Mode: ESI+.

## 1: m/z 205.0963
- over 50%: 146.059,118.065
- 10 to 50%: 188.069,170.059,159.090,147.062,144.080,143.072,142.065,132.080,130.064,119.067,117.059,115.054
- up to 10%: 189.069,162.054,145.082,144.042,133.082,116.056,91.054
[M+H]+, C11H12N2O2, NC(Cc1c[nH]c2ccccc12)C(=O)O, Tryptophan [level 2] Isomers are not excluded. Class: Organoheterocyclic compounds > Indoles and derivatives. tR 0.9 min.
Peak formulas, by exact mass: m/z 91.054 C7H7+; m/z 115.054 C9H7+ (loss of C2H6N2O2); m/z 118.065 C8H8N+ (loss of C3H5NO2); m/z 130.064 C9H8N+ indolylmethyl (quinolinium); m/z 132.080 C9H10N+ (loss of C2H3NO2); m/z 142.065 C10H8N+ (loss of CH5NO2); m/z 144.080 C10H10N+ (loss of CH3NO2); m/z 146.059 C9H8NO+ (loss of C2H5NO); m/z 170.059 C11H8NO+ (loss of H2O + NH3); m/z 188.069 C11H10NO2+ (loss of NH3)

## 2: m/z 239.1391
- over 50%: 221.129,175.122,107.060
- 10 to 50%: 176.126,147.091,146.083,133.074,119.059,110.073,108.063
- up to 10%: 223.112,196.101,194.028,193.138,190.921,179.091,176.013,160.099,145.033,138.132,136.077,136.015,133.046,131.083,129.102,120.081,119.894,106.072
Ion C12H19N2O3+, likely [M+H]+ of C12H18N2O3; structure open. (p = 0.92). tR 2.6 min.
Peak formulas, by exact mass: m/z 107.060 C6H7N2+; m/z 119.059 C7H7N2+; m/z 120.081 C8H10N+; m/z 129.102 C6H13N2O+; m/z 131.083 C5H11N2O2+; m/z 147.091 C9H11N2+ (loss of C3H8O3); m/z 175.122 C11H15N2+ (loss of CH2O2 + H2O); m/z 221.129 C12H17N2O2+ (loss of H2O)

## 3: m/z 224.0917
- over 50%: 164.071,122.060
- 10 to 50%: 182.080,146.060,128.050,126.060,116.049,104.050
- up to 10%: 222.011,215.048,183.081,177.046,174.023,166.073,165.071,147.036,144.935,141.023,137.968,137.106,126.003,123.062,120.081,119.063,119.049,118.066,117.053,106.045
Tentative composition C11H14NO4+. (p = 0.86). tR 3.0 min.
Peak formulas, by exact mass: m/z 104.050 C7H6N+; m/z 116.049 C8H6N+; m/z 118.066 C8H8N+; m/z 119.049 C8H7O+; m/z 120.081 C8H10N+; m/z 122.060 C7H8NO+; m/z 128.050 C9H6N+ (loss of C2H8O4); m/z 146.060 C9H8NO+ (loss of C2H6O3); m/z 164.071 C9H10NO2+ (loss of C2H4O2); m/z 182.080 C9H12NO3+ (loss of C2H2O)

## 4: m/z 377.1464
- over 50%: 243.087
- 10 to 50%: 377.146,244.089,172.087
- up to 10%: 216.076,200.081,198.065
Tentative: Riboflavin (C17H20N4O6, [M+H]+), Cc1cc2nc3c(=O)[nH]c(=O)nc-3n(CC(O)C(O)C(O)CO)c2cc1C, or a close isomer. (Organoheterocyclic compounds / Pteridines and derivatives). tR 3.3 min.
Peak formulas, by exact mass: m/z 172.087 C10H10N3+; m/z 198.065 C11H8N3O+; m/z 200.081 C11H10N3O+; m/z 377.146 C17H21N4O6+ (precursor)

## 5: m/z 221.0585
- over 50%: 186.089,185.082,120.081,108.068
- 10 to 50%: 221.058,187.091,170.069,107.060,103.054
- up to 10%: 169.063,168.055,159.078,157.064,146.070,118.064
Ion C10H10ClN4+, likely [M+H]+ of C10H9ClN4; structure open. (p = 0.91). tR 1.0 min.
Peak formulas, by exact mass: m/z 103.054 C8H7+; m/z 107.060 C6H7N2+; m/z 118.064 C8H8N+; m/z 120.081 C8H10N+; m/z 146.070 C8H8N3+ (loss of C2H2ClN); m/z 185.082 C10H9N4+ (loss of HCl); m/z 221.058 C10H10ClN4+ (precursor)
Possible structures for C10H9ClN4 [M+H]+ (probability): 4-N-(6-chloropyridazin-3-yl)benzene-1,4-diamine, Nc1ccc(Nc2ccc(Cl)nn2)cc1 28%; 4-N-(5-chloropyrimidin-2-yl)benzene-1,4-diamine, Nc1ccc(Nc2ncc(Cl)cn2)cc1 4%; Nc1ccc(Nc2nccc(Cl)n2)cc1 (in silico) 3%; something else 65%

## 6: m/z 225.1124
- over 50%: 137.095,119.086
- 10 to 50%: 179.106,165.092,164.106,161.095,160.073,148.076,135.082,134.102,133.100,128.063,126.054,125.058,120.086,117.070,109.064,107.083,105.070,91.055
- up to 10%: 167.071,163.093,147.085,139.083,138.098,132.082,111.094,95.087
Composition C12H17O4+; not identified further. (p = 1.00). tR 3.6 min.
Peak formulas, by exact mass: m/z 91.055 C7H7+; m/z 105.070 C8H9+; m/z 109.064 C7H9O+; m/z 117.070 C9H9+; m/z 119.086 C9H11+; m/z 125.058 C7H9O2+; m/z 133.100 C10H13+ (loss of C2H4O4); m/z 137.095 C9H13O+ (loss of C3H4O3); m/z 161.095 C11H13O+ (loss of CH2O2 + H2O); m/z 167.071 C9H11O3+ (loss of C3H6O); m/z 179.106 C11H15O2+ (loss of CH2O2)

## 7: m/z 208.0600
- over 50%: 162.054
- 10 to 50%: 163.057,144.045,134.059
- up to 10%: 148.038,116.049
Ion C10H10NO4+, likely [M+H]+ of C10H9NO4; structure open. (p = 0.97). tR 2.1 min.
Peak formulas, by exact mass: m/z 116.049 C8H6N+ (loss of C2H4O4); m/z 134.059 C8H8NO+ (loss of C2H2O3); m/z 144.045 C9H6NO+ (loss of CH2O2 + H2O); m/z 162.054 C9H8NO2+ (loss of CH2O2)
Possible structures for C10H9NO4 [M+H]+ (probability): 2-(7-hydroxy-2-oxo-1,3-dihydroindol-3-yl)acetic acid, O=C(O)CC1C(=O)Nc2c(O)cccc21 14%; 2-(6-hydroxy-2-oxo-1,3-dihydroindol-3-yl)acetic acid, O=C(O)CC1C(=O)Nc2cc(O)ccc21 5%; 2-(5-hydroxy-2-oxo-1,3-dihydroindol-3-yl)acetic acid, O=C(O)CC1C(=O)Nc2ccc(O)cc21 (in silico) 3%; something else 78%

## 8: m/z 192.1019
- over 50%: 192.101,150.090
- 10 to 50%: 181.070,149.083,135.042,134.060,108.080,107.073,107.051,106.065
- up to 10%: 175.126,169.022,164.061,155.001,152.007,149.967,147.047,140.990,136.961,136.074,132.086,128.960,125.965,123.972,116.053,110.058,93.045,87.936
Composition C11H14NO2+; not identified further. Class: Pyridines and derivatives. (p = 1.00). tR 2.6 min.
Peak formulas, by exact mass: m/z 106.065 C7H8N+ (loss of C4H6O2); m/z 108.080 C7H10N+ (loss of C4H4O2); m/z 134.060 C8H8NO+ (loss of C3H6O); m/z 136.074 C8H10NO+ (loss of C3H4O); m/z 150.090 C9H12NO+ (loss of C2H2O); m/z 192.101 C11H14NO2+ (precursor)

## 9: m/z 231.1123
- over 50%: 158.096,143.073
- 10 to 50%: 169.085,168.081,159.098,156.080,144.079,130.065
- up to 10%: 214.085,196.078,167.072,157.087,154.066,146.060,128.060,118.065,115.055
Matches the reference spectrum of Tetrahydroharman-3-carboxylic acid. Formula C13H14N2O2, ion [M+H]+, structure CC1NC(C(=O)O)Cc2c1[nH]c1ccccc21. Belongs to Harmala alkaloids. tR 2.2 min.
Peak formulas, by exact mass: m/z 115.055 C9H7+; m/z 118.065 C8H8N+; m/z 130.065 C9H8N+ indolylmethyl (quinolinium); m/z 144.079 C10H10N+ (loss of C3H5NO2); m/z 146.060 C9H8NO+ (loss of C4H7NO); m/z 154.066 C11H8N+ (loss of C2H7NO2); m/z 156.080 C11H10N+ (loss of C2H5NO2); m/z 158.096 C11H12N+ (loss of C2H3NO2); m/z 168.081 C12H10N+ (loss of CH5NO2)

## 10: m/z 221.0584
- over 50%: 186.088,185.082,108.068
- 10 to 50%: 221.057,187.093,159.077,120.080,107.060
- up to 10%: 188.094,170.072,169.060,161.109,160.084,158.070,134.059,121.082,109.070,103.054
Ion C10H10ClN4+, likely [M+H]+ of C10H9ClN4; structure open. (p = 0.91). tR 0.9 min.
Peak formulas, by exact mass: m/z 103.054 C8H7+; m/z 107.060 C6H7N2+; m/z 120.080 C8H10N+; m/z 158.070 C9H8N3+ (loss of CH2ClN); m/z 170.072 C10H8N3+ (loss of H2ClN); m/z 185.082 C10H9N4+ (loss of HCl); m/z 221.057 C10H10ClN4+ (precursor)
Possible structures for C10H9ClN4 [M+H]+ (probability): 4-N-(6-chloropyridazin-3-yl)benzene-1,4-diamine, Nc1ccc(Nc2ccc(Cl)nn2)cc1 28%; 4-N-(5-chloropyrimidin-2-yl)benzene-1,4-diamine, Nc1ccc(Nc2ncc(Cl)cn2)cc1 4%; Nc1ccc(Nc2nccc(Cl)n2)cc1 (in silico) 3%; something else 65%

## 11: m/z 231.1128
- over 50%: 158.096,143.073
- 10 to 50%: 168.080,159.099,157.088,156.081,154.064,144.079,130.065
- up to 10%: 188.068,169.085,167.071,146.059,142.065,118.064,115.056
C13H14N2O2, seen as [M+H]+. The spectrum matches Tetrahydroharman-3-carboxylic acid, OC(=O)C1Cc2c([nH]c3ccccc23)C(C)N1 (MSI level 2). tR 2.4 min.
Peak formulas, by exact mass: m/z 118.064 C8H8N+; m/z 130.065 C9H8N+ indolylmethyl (quinolinium); m/z 142.065 C10H8N+ (loss of C3H7NO2); m/z 146.059 C9H8NO+ (loss of C4H7NO); m/z 154.064 C11H8N+ (loss of C2H7NO2); m/z 156.081 C11H10N+ (loss of C2H5NO2); m/z 158.096 C11H12N+ (loss of C2H3NO2); m/z 168.080 C12H10N+ (loss of CH5NO2)

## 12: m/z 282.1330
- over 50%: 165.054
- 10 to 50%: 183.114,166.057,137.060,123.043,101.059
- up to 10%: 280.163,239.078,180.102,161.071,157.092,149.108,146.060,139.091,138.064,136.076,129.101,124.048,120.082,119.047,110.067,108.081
Composition C14H20NO5+; not identified further. (p = 0.90). tR 0.8 min.
Peak formulas, by exact mass: m/z 101.059 C5H9O2+; m/z 108.081 C7H10N+; m/z 123.043 C7H7O2+; m/z 136.076 C8H10NO+; m/z 137.060 C8H9O2+; m/z 146.060 C9H8NO+; m/z 165.054 C9H9O3+; m/z 180.102 C10H14NO2+

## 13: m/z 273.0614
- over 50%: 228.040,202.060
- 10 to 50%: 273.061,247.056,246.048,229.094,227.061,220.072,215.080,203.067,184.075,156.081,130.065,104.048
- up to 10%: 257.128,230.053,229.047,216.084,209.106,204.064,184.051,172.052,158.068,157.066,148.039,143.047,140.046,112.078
Ion C12H9N4O4+, likely [M+H]+ of C12H8N4O4; structure open. Class: Pteridines and derivatives. (p = 0.92). tR 3.2 min.
Peak formulas, by exact mass: m/z 104.048 C7H6N+; m/z 130.065 C9H8N+; m/z 148.039 C8H6NO2+; m/z 184.051 C10H6N3O+ (loss of C2H3NO3); m/z 202.060 C10H8N3O2+ (loss of C2HNO2); m/z 228.040 C11H6N3O3+ (loss of CH3NO); m/z 246.048 C11H8N3O4+ (loss of HCN); m/z 273.061 C12H9N4O4+ (precursor)
Possible structures for C12H8N4O4 [M+H]+ (probability): 10-methyl-2,4-dioxobenzo[g]pteridine-7-carboxylic acid, Cn1c2nc(=O)[nH]c(=O)c-2nc2cc(C(=O)O)ccc21 25%; 7-methyl-2,4-dioxo-1H-benzo[g]pteridine-8-carboxylic acid, Cc1cc2nc3c(=O)[nH]c(=O)[nH]c3nc2cc1C(=O)O 18%; 8-methyl-2,4-dioxo-1H-benzo[g]pteridine-7-carboxylic acid, Cc1cc2nc3[nH]c(=O)[nH]c(=O)c3nc2cc1C(=O)O 11%; 4-(2,6-dioxo-3,5-dihydropurin-8-yl)benzoic acid, O=C1NC(=O)C2N=C(c3ccc(C(=O)O)cc3)N=C2N1 5%; something else 41%

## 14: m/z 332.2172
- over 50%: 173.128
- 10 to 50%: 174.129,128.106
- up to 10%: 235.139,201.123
Ion C15H30N3O5+, likely [M+H]+ of C15H29N3O5; structure open. Class: Carboxylic acids and derivatives. (p = 0.94). tR 3.5 min.
Peak formulas, by exact mass: m/z 128.106 C7H14NO+; m/z 173.128 C8H17N2O2+; m/z 201.123 C9H17N2O3+

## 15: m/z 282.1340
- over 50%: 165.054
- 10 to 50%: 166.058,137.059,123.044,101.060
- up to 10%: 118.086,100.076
Composition C14H20NO5+; not identified further. (p = 1.00). tR 1.4 min.
Peak formulas, by exact mass: m/z 100.076 C5H10NO+; m/z 101.060 C5H9O2+; m/z 118.086 C5H12NO2+; m/z 123.044 C7H7O2+; m/z 137.059 C8H9O2+; m/z 165.054 C9H9O3+

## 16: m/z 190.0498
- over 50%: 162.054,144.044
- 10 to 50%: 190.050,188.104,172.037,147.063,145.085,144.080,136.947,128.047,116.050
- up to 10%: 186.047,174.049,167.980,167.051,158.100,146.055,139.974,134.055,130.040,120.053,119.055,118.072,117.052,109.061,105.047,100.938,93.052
Ion C10H8NO3+, likely [M+H]+ of C10H7NO3; structure open. (p = 0.90). tR 1.4 min.
Peak formulas, by exact mass: m/z 116.050 C8H6N+ (loss of C2H2O3); m/z 144.044 C9H6NO+ (loss of CH2O2); m/z 162.054 C9H8NO2+ (loss of CO); m/z 190.050 C10H8NO3+ (precursor)
Possible structures for C10H7NO3 [M+H]+ (probability): Kynurenic acid, O=C(O)c1cc(=O)c2ccccc2[nH]1 11%; something else 89%

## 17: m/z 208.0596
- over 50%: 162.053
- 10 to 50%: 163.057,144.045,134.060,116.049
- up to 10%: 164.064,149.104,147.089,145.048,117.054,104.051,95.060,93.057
Ion C10H10NO4+, likely [M+H]+ of C10H9NO4; structure open. Class: Indoles and derivatives. (p = 0.96). tR 2.0 min.
Peak formulas, by exact mass: m/z 116.049 C8H6N+ (loss of C2H4O4); m/z 134.060 C8H8NO+ (loss of C2H2O3); m/z 144.045 C9H6NO+ (loss of CH2O2 + H2O); m/z 162.053 C9H8NO2+ (loss of CH2O2)
Possible structures for C10H9NO4 [M+H]+ (probability): 2-(7-hydroxy-2-oxo-1,3-dihydroindol-3-yl)acetic acid, O=C(O)CC1C(=O)Nc2c(O)cccc21 14%; 2-(6-hydroxy-2-oxo-1,3-dihydroindol-3-yl)acetic acid, O=C(O)CC1C(=O)Nc2cc(O)ccc21 5%; 2-(5-hydroxy-2-oxo-1,3-dihydroindol-3-yl)acetic acid, O=C(O)CC1C(=O)Nc2ccc(O)cc21 (in silico) 3%; something else 78%

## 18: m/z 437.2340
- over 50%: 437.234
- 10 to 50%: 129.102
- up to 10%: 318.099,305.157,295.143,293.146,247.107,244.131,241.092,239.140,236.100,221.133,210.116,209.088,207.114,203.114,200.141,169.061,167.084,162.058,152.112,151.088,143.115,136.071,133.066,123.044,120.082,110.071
Unassigned. tR 3.4 min.

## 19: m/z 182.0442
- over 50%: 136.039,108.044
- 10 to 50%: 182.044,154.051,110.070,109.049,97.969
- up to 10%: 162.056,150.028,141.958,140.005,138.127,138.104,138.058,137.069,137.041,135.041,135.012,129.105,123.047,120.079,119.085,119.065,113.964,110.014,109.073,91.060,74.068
Ion C8H8NO4+, likely [M+H]+ of C8H7NO4; structure open. (p = 0.95). tR 0.7 min.
Peak formulas, by exact mass: m/z 108.044 C6H6NO+ (loss of C2H2O3); m/z 136.039 C7H6NO2+ (loss of CH2O2); m/z 154.051 C7H8NO3+ (loss of CO); m/z 182.044 C8H8NO4+ (precursor)

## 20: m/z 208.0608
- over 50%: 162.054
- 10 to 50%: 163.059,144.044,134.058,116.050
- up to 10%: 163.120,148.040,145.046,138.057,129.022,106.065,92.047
Ion C10H10NO4+, likely [M+H]+ of C10H9NO4; structure open. Class: Indoles and derivatives. (p = 0.95). tR 2.1 min.
Peak formulas, by exact mass: m/z 106.065 C7H8N+; m/z 116.050 C8H6N+ (loss of C2H4O4); m/z 144.044 C9H6NO+ (loss of CH2O2 + H2O); m/z 148.040 C8H6NO2+ (loss of C2H4O2); m/z 162.054 C9H8NO2+ (loss of CH2O2)
Possible structures for C10H9NO4 [M+H]+ (probability): 2-(7-hydroxy-2-oxo-1,3-dihydroindol-3-yl)acetic acid, O=C(O)CC1C(=O)Nc2c(O)cccc21 14%; 2-(6-hydroxy-2-oxo-1,3-dihydroindol-3-yl)acetic acid, O=C(O)CC1C(=O)Nc2cc(O)ccc21 5%; 2-(5-hydroxy-2-oxo-1,3-dihydroindol-3-yl)acetic acid, O=C(O)CC1C(=O)Nc2ccc(O)cc21 (in silico) 3%; something else 78%

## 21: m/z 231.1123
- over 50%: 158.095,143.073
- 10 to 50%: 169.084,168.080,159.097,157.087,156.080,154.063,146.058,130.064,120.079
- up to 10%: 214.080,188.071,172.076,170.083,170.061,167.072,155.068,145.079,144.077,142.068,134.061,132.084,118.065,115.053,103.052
Formula C13H14N2O2, ion [M+H]+. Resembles Tetrahydroharman-3-carboxylic acid (CC1NC(C(=O)O)Cc2c1[nH]c1ccccc21) but not peak for peak; possibly an isomer. Compound class: Alkaloids and derivatives > Harmala alkaloids. tR 2.7 min.
Peak formulas, by exact mass: m/z 118.065 C8H8N+; m/z 130.064 C9H8N+; m/z 146.058 C9H8NO+ (loss of C4H7NO); m/z 154.063 C11H8N+ (loss of C2H7NO2); m/z 156.080 C11H10N+ (loss of C2H5NO2); m/z 158.095 C11H12N+ (loss of C2H3NO2); m/z 168.080 C12H10N+ (loss of CH5NO2); m/z 188.071 C11H10NO2+ (loss of C2H5N)

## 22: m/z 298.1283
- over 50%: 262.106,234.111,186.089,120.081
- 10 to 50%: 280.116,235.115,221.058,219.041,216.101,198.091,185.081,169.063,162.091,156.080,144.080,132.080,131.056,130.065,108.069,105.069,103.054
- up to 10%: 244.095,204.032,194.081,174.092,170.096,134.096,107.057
Ion C14H20NO6+, likely [M+H]+ of C14H19NO6; structure open. Class: Carboxylic acids and derivatives. (p = 0.95). tR 0.7 min.
Peak formulas, by exact mass: m/z 103.054 C8H7+; m/z 105.069 C8H9+; m/z 120.081 C8H10N+; m/z 130.065 C9H8N+; m/z 132.080 C9H10N+; m/z 134.096 C9H12N+; m/z 144.080 C10H10N+; m/z 156.080 C11H10N+; m/z 162.091 C10H12NO+; m/z 170.096 C12H12N+; m/z 174.092 C11H12NO+; m/z 185.081 C9H13O4+; m/z 194.081 C10H12NO3+; m/z 198.091 C13H12NO+; m/z 216.101 C13H14NO2+ (loss of CH6O4); m/z 234.111 C13H16NO3+ (loss of CH2O2 + H2O); m/z 244.095 C14H14NO3+ (loss of 3 H2O); m/z 262.106 C14H16NO4+ (loss of 2 H2O); m/z 280.116 C14H18NO5+ (loss of H2O)
Possible structures for C14H19NO6 [M+H]+ (probability): O=C(O)C(Cc1ccccc1)NCC1(O)OCC(O)C1O 28%; O=CC(NC(Cc1ccccc1)C(=O)O)C(O)C(O)CO (in silico) 5%; O=C(O)C(Cc1ccccc1)N=CC(O)C(O)C(O)CO (in silico) 3%; something else 64%

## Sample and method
The study covers: Homo sapiens, Rattus norvegicus
MS platform: maXis
Preparation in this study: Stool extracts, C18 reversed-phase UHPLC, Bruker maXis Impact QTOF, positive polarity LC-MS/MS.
Material: stool
Method: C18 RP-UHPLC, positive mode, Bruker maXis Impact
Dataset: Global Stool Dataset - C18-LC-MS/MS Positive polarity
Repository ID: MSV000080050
